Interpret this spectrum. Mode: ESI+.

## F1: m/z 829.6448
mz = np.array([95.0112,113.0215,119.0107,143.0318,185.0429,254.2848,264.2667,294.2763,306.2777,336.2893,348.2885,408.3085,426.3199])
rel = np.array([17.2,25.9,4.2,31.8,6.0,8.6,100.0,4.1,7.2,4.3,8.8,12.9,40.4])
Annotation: Unassigned. Eluted at 4.4 min.

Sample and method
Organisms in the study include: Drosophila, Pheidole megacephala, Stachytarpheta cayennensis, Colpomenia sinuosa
MS platform: Q Exactive
Sample: latitude and longitude as deposited: 21.63 N, 158.04 W; method: C18 reverse phase, positive mode, Q Exactive; material: insect; extract: methanol-water (4:1)
Dataset: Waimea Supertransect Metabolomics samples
